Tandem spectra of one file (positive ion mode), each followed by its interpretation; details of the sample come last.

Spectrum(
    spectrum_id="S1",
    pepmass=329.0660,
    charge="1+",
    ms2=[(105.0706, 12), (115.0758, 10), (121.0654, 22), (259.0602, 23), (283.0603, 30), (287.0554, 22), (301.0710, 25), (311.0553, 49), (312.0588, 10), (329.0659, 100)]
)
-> C17H13O7+; most likely C17H12O7 as [M+H]+. No structure assigned. (p = 0.94). Retention time: 498 s.
Candidates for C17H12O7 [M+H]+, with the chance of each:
- 13% Aflatoxin Q1, COc1cc2c(c3oc(=O)c4c(c13)C(O)CC4=O)C1C=COC1O2
- 7% Aflatoxin M1, COc1cc2c(c3oc(=O)c4c(c13)CCC4=O)C1(O)C=COC1O2
- 80% something else
Fragment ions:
- 259.0602 = C14H11O5+ (loss of C3H2O2)
- 283.0603 = C16H11O5+ (loss of CH2O2)
- 287.0554 = C15H11O6+ (loss of C2H2O)
- 301.0710 = C16H13O6+ (loss of CO)
- 311.0553 = C17H11O6+ (loss of H2O)
- 329.0659 = C17H13O7+ (precursor)

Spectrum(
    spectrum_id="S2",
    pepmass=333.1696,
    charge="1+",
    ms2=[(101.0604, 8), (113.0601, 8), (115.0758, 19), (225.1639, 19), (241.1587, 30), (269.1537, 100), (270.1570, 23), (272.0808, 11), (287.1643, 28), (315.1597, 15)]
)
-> Ion formula C19H25O5+; adduct and structure open. Class: Prenol lipids. (p = 1.00). Retention time: 499 s.
Fragment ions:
- 101.0604 = C5H9O2+
- 113.0601 = C6H9O2+
- 115.0758 = C6H11O2+
- 225.1639 = C17H21+
- 241.1587 = C17H21O+ (loss of C2H4O4)
- 269.1537 = C18H21O2+ (loss of CH2O2 + H2O)
- 287.1643 = C18H23O3+ (loss of CH2O2)
- 315.1597 = C19H23O4+ (loss of H2O)

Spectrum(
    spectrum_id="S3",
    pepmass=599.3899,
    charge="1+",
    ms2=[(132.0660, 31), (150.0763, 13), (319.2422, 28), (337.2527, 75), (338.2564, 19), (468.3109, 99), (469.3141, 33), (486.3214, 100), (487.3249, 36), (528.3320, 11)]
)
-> C31H55N2O9+; most likely C31H51NO9 as [M+NH4]+. No structure assigned. Class: Steroids and steroid derivatives. (p = 0.91). Retention time: 501 s.
Candidates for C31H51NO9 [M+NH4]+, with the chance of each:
- 6% CC(=O)OC1CCC2(C)C(C1)CC(O)C1C2CC(O)C2(C)C(C(C)CCC(=O)NCC(=O)OCC(O)CO)CCC12 (in silico)
- 5% CC(=O)OC1CC2CC(O)CCC2(C)C2CC(O)C3(C)C(C(C)CCC(=O)NCC(=O)OCC(O)CO)CCC3C12 (in silico)
- 89% something else
Fragment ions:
- 132.0660 = C5H10NO3+
- 150.0763 = C5H12NO4+
- 319.2422 = C24H31+
- 468.3109 = C29H42NO4+
- 486.3214 = C29H44NO5+
- 528.3320 = C31H46NO6+ (loss of H9NO3)

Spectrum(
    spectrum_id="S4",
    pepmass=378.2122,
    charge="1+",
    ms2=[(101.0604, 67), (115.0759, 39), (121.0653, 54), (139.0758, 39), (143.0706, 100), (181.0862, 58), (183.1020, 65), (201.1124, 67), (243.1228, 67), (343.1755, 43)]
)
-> Ion formula C17H32NO8+; adduct and structure open. (p = 0.94). Retention time: 504 s.
Fragment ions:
- 101.0604 = C5H9O2+
- 115.0759 = C6H11O2+
- 121.0653 = C8H9O+
- 139.0758 = C8H11O2+
- 143.0706 = C7H11O3+
- 181.0862 = C10H13O3+
- 183.1020 = C10H15O3+
- 201.1124 = C10H17O4+
- 243.1228 = C12H19O5+
- 343.1755 = C17H27O7+ (loss of H2O + NH3)

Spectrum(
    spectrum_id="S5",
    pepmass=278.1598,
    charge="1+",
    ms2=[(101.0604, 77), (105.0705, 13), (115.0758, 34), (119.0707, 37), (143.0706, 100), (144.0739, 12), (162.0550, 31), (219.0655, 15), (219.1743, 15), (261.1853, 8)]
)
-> Ion formula C12H24NO6+; adduct and structure open. (p = 0.98). Retention time: 506 s.
Fragment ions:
- 101.0604 = C5H9O2+
- 105.0705 = C8H9+
- 115.0758 = C6H11O2+
- 119.0707 = C5H11O3+
- 143.0706 = C7H11O3+
- 162.0550 = C9H8NO2+

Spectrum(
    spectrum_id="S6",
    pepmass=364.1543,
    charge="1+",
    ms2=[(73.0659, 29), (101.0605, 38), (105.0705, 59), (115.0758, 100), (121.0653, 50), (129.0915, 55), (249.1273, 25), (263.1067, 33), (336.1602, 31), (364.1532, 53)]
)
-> Ion formula probably C22H22NO4+. May be an in-source fragment. (p = 0.58). Retention time: 507 s.
Fragment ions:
- 73.0659 = C4H9O+
- 101.0605 = C5H9O2+
- 105.0705 = C8H9+
- 115.0758 = C6H11O2+
- 121.0653 = C8H9O+
- 129.0915 = C7H13O2+
- 249.1273 = C18H17O+
- 263.1067 = C18H15O2+
- 336.1602 = C21H22NO3+ (loss of CO)
- 364.1532 = C22H22NO4+ (precursor)

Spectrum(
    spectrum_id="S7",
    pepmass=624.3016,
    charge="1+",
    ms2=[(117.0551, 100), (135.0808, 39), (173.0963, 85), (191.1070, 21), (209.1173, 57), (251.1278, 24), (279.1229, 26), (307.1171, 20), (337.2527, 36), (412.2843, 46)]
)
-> Ion formula C31H46NO12+; adduct and structure open. Class: Benzene and substituted derivatives. (p = 0.93). Retention time: 507 s.
Fragment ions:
- 117.0551 = C5H9O3+
- 135.0808 = C9H11O+
- 173.0963 = C12H13O+
- 191.1070 = C12H15O2+
- 209.1173 = C12H17O3+
- 251.1278 = C14H19O4+
- 279.1229 = C15H19O5+
- 307.1171 = C16H19O6+
- 337.2527 = C24H33O+
- 412.2843 = C26H38NO3+

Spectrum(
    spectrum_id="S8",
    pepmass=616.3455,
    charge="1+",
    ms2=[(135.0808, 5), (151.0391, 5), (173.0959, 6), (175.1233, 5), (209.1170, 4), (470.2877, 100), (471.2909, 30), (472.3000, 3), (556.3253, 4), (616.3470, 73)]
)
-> C32H51NNaO9+; most likely C32H51NO9 as [M+Na]+. No structure assigned. (p = 0.92). Retention time: 508 s.
Fragment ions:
- 135.0808 = C9H11O+
- 151.0391 = C8H7O3+
- 173.0959 = C12H13O+
- 470.2877 = C26H41NNaO5+
- 616.3470 = C32H51NNaO9+ (precursor)

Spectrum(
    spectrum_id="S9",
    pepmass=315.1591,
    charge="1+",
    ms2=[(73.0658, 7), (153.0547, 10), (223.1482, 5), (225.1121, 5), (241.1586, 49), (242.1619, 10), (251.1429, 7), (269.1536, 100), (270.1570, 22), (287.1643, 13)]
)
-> C19H23O4+; most likely C19H22O4 as [M+H]+. No structure assigned. (p = 0.89). Retention time: 509 s.
Candidates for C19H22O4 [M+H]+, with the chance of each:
- 12% C=C(C)C1OC(=O)C=C2C1=CC1OC(=O)C3(C)CCCC2(C)C13
- 4% Gibberellin A120, C=C1CC23CC1CCC2C12C=CCC(C)(C(=O)O1)C2C3C(=O)O
- 84% something else
Fragment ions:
- 73.0658 = C4H9O+
- 153.0547 = C8H9O3+
- 223.1482 = C17H19+ (loss of C2H4O4)
- 225.1121 = C12H17O4+ (loss of C7H6)
- 241.1586 = C17H21O+ (loss of C2H2O3)
- 251.1429 = C18H19O+ (loss of CH2O2 + H2O)
- 269.1536 = C18H21O2+ (loss of CH2O2)
- 287.1643 = C18H23O3+ (loss of CO)

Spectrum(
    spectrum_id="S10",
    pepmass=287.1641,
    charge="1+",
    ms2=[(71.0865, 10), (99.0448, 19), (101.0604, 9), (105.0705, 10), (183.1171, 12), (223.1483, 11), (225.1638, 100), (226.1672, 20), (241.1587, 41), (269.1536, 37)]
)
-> Ion formula C18H23O3+; adduct and structure open. (p = 0.99). Retention time: 509 s.
Fragment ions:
- 71.0865 = C5H11+
- 99.0448 = C5H7O2+
- 101.0604 = C5H9O2+
- 105.0705 = C8H9+
- 183.1171 = C14H15+
- 223.1483 = C17H19+ (loss of CH2O2 + H2O)
- 225.1638 = C17H21+ (loss of CH2O3)
- 241.1587 = C17H21O+ (loss of CH2O2)
- 269.1536 = C18H21O2+ (loss of H2O)

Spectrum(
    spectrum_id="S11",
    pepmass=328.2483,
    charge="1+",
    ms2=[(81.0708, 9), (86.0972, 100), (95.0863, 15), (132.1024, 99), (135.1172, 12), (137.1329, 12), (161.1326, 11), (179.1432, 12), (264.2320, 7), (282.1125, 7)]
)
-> C18H34NO4+; most likely C18H33NO4 as [M+H]+. No structure assigned. Class: Carboxylic acids and derivatives. (p = 0.94). Retention time: 509 s.
Fragment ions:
- 81.0708 = C6H9+
- 86.0972 = C5H12N+
- 95.0863 = C7H11+
- 132.1024 = C6H14NO2+
- 135.1172 = C10H15+
- 137.1329 = C10H17+
- 161.1326 = C12H17+
- 179.1432 = C12H19O+
- 264.2320 = C17H30NO+ (loss of CH2O2 + H2O)

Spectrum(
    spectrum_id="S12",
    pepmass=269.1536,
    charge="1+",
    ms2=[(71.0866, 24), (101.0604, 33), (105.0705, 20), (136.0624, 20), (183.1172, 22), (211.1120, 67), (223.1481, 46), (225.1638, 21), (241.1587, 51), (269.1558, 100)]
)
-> Level 4: C18H21O2+. May be an in-source fragment of S9. Retention time: 509 s.
Fragment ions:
- 71.0866 = C5H11+
- 101.0604 = C5H9O2+
- 105.0705 = C8H9+
- 183.1172 = C14H15+ (loss of C4H6O2)
- 211.1120 = C15H15O+ (loss of C3H6O)
- 223.1481 = C17H19+ (loss of CH2O2)
- 225.1638 = C17H21+ (loss of CO2)
- 241.1587 = C17H21O+ (loss of CO)
- 269.1558 = C18H21O2+ (precursor)

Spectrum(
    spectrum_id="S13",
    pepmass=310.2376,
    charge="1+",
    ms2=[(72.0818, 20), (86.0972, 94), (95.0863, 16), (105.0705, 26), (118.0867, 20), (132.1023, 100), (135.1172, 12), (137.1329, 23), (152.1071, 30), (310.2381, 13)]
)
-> C18H32NO3+; most likely C18H31NO3 as [M+H]+. No structure assigned. Class: Carboxylic acids and derivatives. (p = 0.96). Retention time: 509 s.
Fragment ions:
- 72.0818 = C4H10N+
- 86.0972 = C5H12N+
- 95.0863 = C7H11+
- 105.0705 = C8H9+
- 118.0867 = C5H12NO2+
- 132.1023 = C6H14NO2+
- 135.1172 = C10H15+
- 137.1329 = C10H17+
- 152.1071 = C9H14NO+
- 310.2381 = C18H32NO3+ (precursor)

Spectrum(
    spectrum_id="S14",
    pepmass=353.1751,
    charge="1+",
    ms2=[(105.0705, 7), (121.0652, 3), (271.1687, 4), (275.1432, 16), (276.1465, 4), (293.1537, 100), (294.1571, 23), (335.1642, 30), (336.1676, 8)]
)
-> Formula only (level 4): ion C22H25O4+; adduct uncertain. Retention time: 511 s.
Fragment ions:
- 105.0705 = C8H9+
- 275.1432 = C20H19O+ (loss of C2H6O3)
- 293.1537 = C20H21O2+ (loss of C2H4O2)
- 335.1642 = C22H23O3+ (loss of H2O)

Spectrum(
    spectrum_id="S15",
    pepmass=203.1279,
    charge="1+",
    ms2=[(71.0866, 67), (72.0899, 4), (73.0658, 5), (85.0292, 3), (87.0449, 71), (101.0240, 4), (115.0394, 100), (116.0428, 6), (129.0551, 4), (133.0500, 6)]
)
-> C10H19O4+; most likely C10H18O4 as [M+H]+. No structure assigned. (p = 0.94). Retention time: 512 s.
Fragment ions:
- 71.0866 = C5H11+
- 73.0658 = C4H9O+
- 87.0449 = C4H7O2+
- 101.0240 = C4H5O3+
- 115.0394 = C5H7O3+ (loss of C5H12O)
- 129.0551 = C6H9O3+ (loss of C4H10O)
- 133.0500 = C5H9O4+ (loss of C5H10)

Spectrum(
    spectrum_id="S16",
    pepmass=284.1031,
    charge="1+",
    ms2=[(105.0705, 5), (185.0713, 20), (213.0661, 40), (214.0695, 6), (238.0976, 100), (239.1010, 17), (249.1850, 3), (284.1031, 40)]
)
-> C15H14N3O3+; most likely C15H13N3O3 as [M+H]+. No structure assigned. (p = 0.96). Retention time: 513 s.
Candidates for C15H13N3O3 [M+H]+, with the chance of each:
- 29% 2-(9H-pyrido[3,4-b]indole-3-carbonylamino)propanoic acid, CC(NC(=O)c1cc2c(cn1)[nH]c1ccccc12)C(=O)O
- 15% CC(NC(=O)c1nccc2c1[nH]c1ccccc12)C(=O)O (in silico)
- 56% something else
Fragment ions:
- 105.0705 = C8H9+
- 185.0713 = C11H9N2O+ (loss of C4H5NO2)
- 213.0661 = C12H9N2O2+ (loss of C3H5NO)
- 238.0976 = C14H12N3O+ (loss of CH2O2)
- 284.1031 = C15H14N3O3+ (precursor)

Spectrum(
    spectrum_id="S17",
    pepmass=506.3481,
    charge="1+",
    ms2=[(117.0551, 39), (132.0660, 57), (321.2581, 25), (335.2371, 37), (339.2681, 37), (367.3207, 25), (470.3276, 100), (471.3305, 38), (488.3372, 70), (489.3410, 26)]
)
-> Ion formula C29H48NO6+; adduct and structure open. Class: Steroids and steroid derivatives. (p = 0.95). Retention time: 514 s.
Fragment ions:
- 117.0551 = C5H9O3+
- 132.0660 = C5H10NO3+
- 339.2681 = C24H35O+
- 367.3207 = C23H43O3+
- 470.3276 = C29H44NO4+ (loss of 2 H2O)
- 488.3372 = C29H46NO5+ (loss of H2O)

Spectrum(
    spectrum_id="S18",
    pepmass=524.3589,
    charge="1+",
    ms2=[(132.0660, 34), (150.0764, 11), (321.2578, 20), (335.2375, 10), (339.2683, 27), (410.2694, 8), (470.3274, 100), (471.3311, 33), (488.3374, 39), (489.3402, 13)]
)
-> C29H50NO7+; most likely C29H49NO7 as [M+H]+. No structure assigned. Class: Steroids and steroid derivatives. (p = 0.93). Retention time: 515 s.
Candidates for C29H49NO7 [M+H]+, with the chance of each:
- 21% CC(CCC(=O)NCC(=O)OCC(O)CO)C1CCC2C3CCC4CC(O)CCC4(C)C3CC(O)C12C (in silico)
- 79% something else
Fragment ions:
- 132.0660 = C5H10NO3+
- 150.0764 = C5H12NO4+
- 410.2694 = C26H36NO3+
- 470.3274 = C29H44NO4+ (loss of 3 H2O)
- 488.3374 = C29H46NO5+ (loss of 2 H2O)

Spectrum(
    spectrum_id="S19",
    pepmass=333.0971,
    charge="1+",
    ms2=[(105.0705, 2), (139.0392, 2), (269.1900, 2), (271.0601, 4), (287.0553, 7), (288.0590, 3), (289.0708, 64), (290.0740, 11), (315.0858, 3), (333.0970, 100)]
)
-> C17H17O7+; most likely C17H16O7 as [M+H]+. No structure assigned. (p = 0.94). Retention time: 517 s.
Fragment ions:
- 271.0601 = C15H11O5+ (loss of C2H6O2)
- 287.0553 = C15H11O6+ (loss of C2H6O)
- 289.0708 = C15H13O6+ (loss of C2H4O)
- 315.0858 = C17H15O6+ (loss of H2O)
- 333.0970 = C17H17O7+ (precursor)

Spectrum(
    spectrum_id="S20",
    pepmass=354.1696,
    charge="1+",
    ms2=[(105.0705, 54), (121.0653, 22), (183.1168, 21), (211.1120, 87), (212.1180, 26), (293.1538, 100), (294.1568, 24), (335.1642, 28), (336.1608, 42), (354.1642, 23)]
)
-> Ion formula C21H24NO4+; adduct and structure open. (p = 0.99). Retention time: 519 s.
Fragment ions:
- 105.0705 = C8H9+
- 121.0653 = C8H9O+
- 183.1168 = C14H15+
- 211.1120 = C15H15O+
- 293.1538 = C20H21O2+ (loss of CH3NO2)
- 336.1608 = C21H22NO3+ (loss of H2O)

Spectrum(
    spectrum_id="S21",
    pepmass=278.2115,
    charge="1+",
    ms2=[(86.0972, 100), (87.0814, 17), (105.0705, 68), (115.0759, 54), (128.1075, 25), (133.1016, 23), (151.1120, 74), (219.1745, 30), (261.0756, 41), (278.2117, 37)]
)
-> Ion formula C17H28NO2+; adduct and structure open. (p = 0.99). Retention time: 522 s.
Fragment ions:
- 86.0972 = C5H12N+
- 87.0814 = C5H11O+
- 105.0705 = C8H9+
- 115.0759 = C6H11O2+
- 128.1075 = C7H14NO+
- 133.1016 = C10H13+
- 151.1120 = C10H15O+
- 219.1745 = C15H23O+ (loss of C2H5NO)
- 278.2117 = C17H28NO2+ (precursor)

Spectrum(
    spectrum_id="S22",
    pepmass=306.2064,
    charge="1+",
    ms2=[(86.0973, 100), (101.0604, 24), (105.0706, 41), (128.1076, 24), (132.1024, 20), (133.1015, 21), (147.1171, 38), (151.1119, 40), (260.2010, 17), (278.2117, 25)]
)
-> Ion formula C18H28NO3+; adduct and structure open. Class: Carboxylic acids and derivatives. (p = 1.00). Retention time: 522 s.
Fragment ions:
- 86.0973 = C5H12N+
- 101.0604 = C5H9O2+
- 105.0706 = C8H9+
- 128.1076 = C7H14NO+
- 132.1024 = C6H14NO2+
- 133.1015 = C10H13+
- 147.1171 = C11H15+
- 151.1119 = C10H15O+
- 260.2010 = C17H26NO+ (loss of CH2O2)
- 278.2117 = C17H28NO2+ (loss of CO)

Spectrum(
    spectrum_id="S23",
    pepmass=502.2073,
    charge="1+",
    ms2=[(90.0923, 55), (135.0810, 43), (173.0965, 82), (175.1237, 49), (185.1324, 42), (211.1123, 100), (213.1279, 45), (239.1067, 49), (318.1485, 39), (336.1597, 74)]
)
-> C26H32NO9+; most likely C26H31NO9 as [M+H]+. No structure assigned. (p = 0.92). Retention time: 523 s.
Fragment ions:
- 90.0923 = C4H12NO+
- 135.0810 = C9H11O+
- 173.0965 = C12H13O+
- 185.1324 = C14H17+
- 211.1123 = C15H15O+
- 213.1279 = C15H17O+
- 239.1067 = C16H15O2+
- 318.1485 = C21H20NO2+
- 336.1597 = C21H22NO3+

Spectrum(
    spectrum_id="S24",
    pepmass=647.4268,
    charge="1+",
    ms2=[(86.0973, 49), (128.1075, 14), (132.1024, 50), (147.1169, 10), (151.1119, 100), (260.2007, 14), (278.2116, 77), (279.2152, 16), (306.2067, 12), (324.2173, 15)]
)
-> Ion formula C36H59N2O8+; adduct and structure open. Class: Carboxylic acids and derivatives. (p = 1.00). Retention time: 523 s.
Candidates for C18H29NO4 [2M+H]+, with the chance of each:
- 30% JA-L-Ile, CCC=CCC1C(=O)CCC1CC(=O)NC(C(=O)O)C(C)CC
- 5% CCC=CCC1C(=O)CCC1CC(=O)NC(CC(C)C)C(=O)O
- 65% something else
Fragment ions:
- 86.0973 = C5H12N+
- 128.1075 = C7H14NO+
- 132.1024 = C6H14NO2+
- 147.1169 = C11H15+
- 151.1119 = C10H15O+
- 260.2007 = C17H26NO+
- 278.2116 = C17H28NO2+
- 306.2067 = C18H28NO3+
- 324.2173 = C18H30NO4+

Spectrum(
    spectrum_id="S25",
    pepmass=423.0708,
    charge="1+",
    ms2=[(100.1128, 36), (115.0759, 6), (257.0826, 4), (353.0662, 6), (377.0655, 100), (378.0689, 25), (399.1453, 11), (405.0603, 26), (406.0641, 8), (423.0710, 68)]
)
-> C22H15O9+; most likely C22H14O9 as [M+H]+. No structure assigned. (p = 0.91). Retention time: 524 s.
Candidates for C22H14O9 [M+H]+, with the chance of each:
- 20% Aurintricarboxylic acid, O=C(O)C1=CC(=C(c2ccc(O)c(C(=O)O)c2)c2ccc(O)c(C(=O)O)c2)C=CC1=O
- 80% something else
Fragment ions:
- 353.0662 = C19H13O7+ (loss of C3H2O2)
- 377.0655 = C21H13O7+ (loss of CH2O2)
- 405.0603 = C22H13O8+ (loss of H2O)
- 423.0710 = C22H15O9+ (precursor)

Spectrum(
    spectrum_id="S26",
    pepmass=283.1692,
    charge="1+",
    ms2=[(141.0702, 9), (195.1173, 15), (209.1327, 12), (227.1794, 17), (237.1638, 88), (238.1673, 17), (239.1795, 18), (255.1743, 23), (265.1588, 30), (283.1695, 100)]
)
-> Ion formula C19H23O2+; adduct and structure open. (p = 1.00). Retention time: 526 s.
Fragment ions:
- 141.0702 = C11H9+
- 195.1173 = C15H15+ (loss of C4H8O2)
- 209.1327 = C16H17+ (loss of C3H6O2)
- 227.1794 = C17H23+ (loss of C2O2)
- 237.1638 = C18H21+ (loss of CH2O2)
- 239.1795 = C18H23+ (loss of CO2)
- 255.1743 = C18H23O+ (loss of CO)
- 265.1588 = C19H21O+ (loss of H2O)
- 283.1695 = C19H23O2+ (precursor)

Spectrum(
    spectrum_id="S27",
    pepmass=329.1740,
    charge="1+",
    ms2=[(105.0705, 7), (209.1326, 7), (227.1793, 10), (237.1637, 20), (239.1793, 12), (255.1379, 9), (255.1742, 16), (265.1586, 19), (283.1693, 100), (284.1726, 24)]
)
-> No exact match. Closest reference: Gibberellin A12, C=C1CC23CC1CCC2C1(C)CCCC(C)(C(=O)O)C1C3C(=O)O ([M+H]+ 333.2060), shifted by -4.0313 (-H4). That gives C20H24O4 ([M+H]+). The scaffold is a hypothesis. Retention time: 526 s.
Fragment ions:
- 105.0705 = C8H9+
- 209.1326 = C16H17+
- 237.1637 = C18H21+ (loss of C2H4O4)
- 239.1793 = C18H23+ (loss of C2H2O4)
- 255.1742 = C18H23O+ (loss of C2H2O3)
- 265.1586 = C19H21O+ (loss of CH2O2 + H2O)
- 283.1693 = C19H23O2+ (loss of CH2O2)

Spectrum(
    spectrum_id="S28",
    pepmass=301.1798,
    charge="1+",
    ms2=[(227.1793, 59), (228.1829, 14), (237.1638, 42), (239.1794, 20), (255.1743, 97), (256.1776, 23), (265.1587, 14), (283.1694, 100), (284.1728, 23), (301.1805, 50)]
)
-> Ion formula C19H25O3+; adduct and structure open. (p = 1.00). Retention time: 526 s.
Fragment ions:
- 227.1793 = C17H23+ (loss of C2H2O3)
- 237.1638 = C18H21+ (loss of CH2O2 + H2O)
- 239.1794 = C18H23+ (loss of CH2O3)
- 255.1743 = C18H23O+ (loss of CH2O2)
- 265.1587 = C19H21O+ (loss of 2 H2O)
- 283.1694 = C19H23O2+ (loss of H2O)
- 301.1805 = C19H25O3+ (precursor)

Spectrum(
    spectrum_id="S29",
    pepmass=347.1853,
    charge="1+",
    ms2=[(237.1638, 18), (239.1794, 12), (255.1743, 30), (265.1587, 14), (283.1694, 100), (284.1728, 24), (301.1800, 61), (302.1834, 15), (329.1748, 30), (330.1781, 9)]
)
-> C20H27O5+; most likely C20H26O5 as [M+H]+. No structure assigned. (p = 0.92). Retention time: 527 s.
Candidates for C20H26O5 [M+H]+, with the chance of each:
- 7% 2beta-methyl-gibberellin A4, C=C1CC23CC1CCC2C12CC(C)C(O)C(C)(C(=O)O1)C2C3C(=O)O
- 6% 1beta-methyl-gibberellin A4, C=C1CC23CC1CCC2C12OC(=O)C(C)(C(O)CC1C)C2C3C(=O)O
- 6% Gibberellin A44, C=C1CC23CC1(O)CCC2C12CCCC(C)(C(=O)OC1)C2C3C(=O)O
- 4% Gibberellin A37, C=C1CC23CC1CCC2C12CCC(O)C(C)(C(=O)OC1)C2C3C(=O)O
- 77% something else
Fragment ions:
- 237.1638 = C18H21+
- 239.1794 = C18H23+
- 255.1743 = C18H23O+ (loss of C2H4O4)
- 265.1587 = C19H21O+ (loss of CH6O4)
- 283.1694 = C19H23O2+ (loss of CH2O2 + H2O)
- 301.1800 = C19H25O3+ (loss of CH2O2)
- 329.1748 = C20H25O4+ (loss of H2O)

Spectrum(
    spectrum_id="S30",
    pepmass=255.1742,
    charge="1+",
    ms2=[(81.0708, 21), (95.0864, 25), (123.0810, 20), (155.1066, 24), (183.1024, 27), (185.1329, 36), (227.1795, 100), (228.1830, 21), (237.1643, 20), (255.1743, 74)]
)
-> Ion formula C18H23O+; adduct and structure open. (p = 0.98). Retention time: 527 s.
Fragment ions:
- 81.0708 = C6H9+
- 95.0864 = C7H11+
- 123.0810 = C8H11O+
- 185.1329 = C14H17+ (loss of C4H6O)
- 227.1795 = C17H23+ (loss of CO)
- 237.1643 = C18H21+ (loss of H2O)
- 255.1743 = C18H23O+ (precursor)

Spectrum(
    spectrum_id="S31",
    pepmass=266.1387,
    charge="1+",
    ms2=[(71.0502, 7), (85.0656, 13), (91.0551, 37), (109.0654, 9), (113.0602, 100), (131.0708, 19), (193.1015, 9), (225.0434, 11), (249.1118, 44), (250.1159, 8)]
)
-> C14H20NO4+; most likely C14H16O4 as [M+NH4]+. No structure assigned. (p = 0.99). Retention time: 528 s.
Fragment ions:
- 71.0502 = C4H7O+
- 85.0656 = C5H9O+
- 91.0551 = C7H7+
- 109.0654 = C7H9O+
- 113.0602 = C6H9O2+
- 131.0708 = C6H11O3+
- 249.1118 = C14H17O4+ (loss of NH3)

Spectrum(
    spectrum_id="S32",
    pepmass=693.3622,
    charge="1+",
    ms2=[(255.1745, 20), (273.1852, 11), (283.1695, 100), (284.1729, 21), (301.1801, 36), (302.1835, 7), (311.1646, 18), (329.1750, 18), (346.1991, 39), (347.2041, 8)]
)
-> Ion formula C40H53O10+; adduct and structure open. (p = 0.96). Retention time: 528 s.
Candidates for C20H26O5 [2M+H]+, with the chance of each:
- 10% Gibberellin A44, C=C1CC23CC1(O)CCC2C12CCCC(C)(C(=O)OC1)C2C3C(=O)O
- 90% something else
Fragment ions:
- 255.1745 = C18H23O+
- 273.1852 = C18H25O2+
- 283.1695 = C19H23O2+
- 301.1801 = C19H25O3+
- 311.1646 = C20H23O3+
- 329.1750 = C20H25O4+

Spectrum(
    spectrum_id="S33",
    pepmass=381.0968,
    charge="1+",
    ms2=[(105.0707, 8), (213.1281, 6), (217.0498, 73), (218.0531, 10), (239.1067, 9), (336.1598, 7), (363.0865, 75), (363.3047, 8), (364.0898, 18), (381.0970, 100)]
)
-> Ion formula C21H17O7+; adduct and structure open. (p = 0.99). Retention time: 529 s.
Fragment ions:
- 105.0707 = C8H9+
- 217.0498 = C12H9O4+
- 363.0865 = C21H15O6+ (loss of H2O)
- 381.0970 = C21H17O7+ (precursor)

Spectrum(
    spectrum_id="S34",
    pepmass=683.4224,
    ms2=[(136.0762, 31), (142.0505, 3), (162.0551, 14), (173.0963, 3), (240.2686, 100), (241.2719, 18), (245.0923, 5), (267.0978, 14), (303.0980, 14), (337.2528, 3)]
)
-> No confident match or formula. Retention time: 530 s.

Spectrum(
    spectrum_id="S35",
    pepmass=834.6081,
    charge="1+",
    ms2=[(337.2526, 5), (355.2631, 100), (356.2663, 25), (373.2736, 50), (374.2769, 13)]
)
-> Ion formula C48H84NO10+; adduct and structure open. Class: Steroids and steroid derivatives. (p = 0.97). Retention time: 535 s.
Fragment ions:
- 337.2526 = C24H33O+
- 355.2631 = C24H35O2+
- 373.2736 = C24H37O3+

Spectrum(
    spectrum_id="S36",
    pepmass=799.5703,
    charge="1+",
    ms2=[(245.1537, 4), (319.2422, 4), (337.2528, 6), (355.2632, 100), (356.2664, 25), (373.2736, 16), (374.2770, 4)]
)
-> Ion formula C48H79O9+; adduct and structure open. This ion alone may not settle the call. (p = 0.91). Retention time: 537 s.
Fragment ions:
- 337.2528 = C24H33O+
- 355.2632 = C24H35O2+
- 373.2736 = C24H37O3+

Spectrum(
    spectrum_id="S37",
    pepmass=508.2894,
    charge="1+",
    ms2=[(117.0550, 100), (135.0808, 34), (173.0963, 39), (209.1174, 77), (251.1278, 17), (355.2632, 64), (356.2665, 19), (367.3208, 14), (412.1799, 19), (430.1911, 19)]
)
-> C27H42NO8+; most likely C27H38O8 as [M+NH4]+. No structure assigned. Class: Benzene and substituted derivatives. (p = 0.97). Retention time: 542 s.
Fragment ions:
- 117.0550 = C5H9O3+
- 135.0808 = C9H11O+
- 173.0963 = C12H13O+
- 209.1174 = C12H17O3+
- 251.1278 = C14H19O4+
- 355.2632 = C24H35O2+

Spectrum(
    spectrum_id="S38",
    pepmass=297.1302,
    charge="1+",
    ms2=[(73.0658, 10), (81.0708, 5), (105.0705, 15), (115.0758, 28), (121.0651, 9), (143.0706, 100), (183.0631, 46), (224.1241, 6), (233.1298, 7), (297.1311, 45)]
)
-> C13H22NaO6+; most likely C13H22O6 as [M+Na]+. No structure assigned. (p = 0.93). Retention time: 542 s.
Fragment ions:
- 73.0658 = C4H9O+
- 81.0708 = C6H9+
- 105.0705 = C8H9+
- 115.0758 = C6H11O2+
- 121.0651 = C8H9O+
- 143.0706 = C7H11O3+
- 183.0631 = C7H12NaO4+
- 297.1311 = C13H22NaO6+ (precursor)

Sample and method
Species: Fusarium fujikuroi
Mass spectrometer: Q Exactive
Medium: low-nitrogen ICI medium (6 mM NH4NO3)
Material: culture extract
Treatment: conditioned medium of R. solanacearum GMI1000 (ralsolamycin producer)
Project: Fusarium
Keywords: Co-Culture 10% ICI 100% ICI
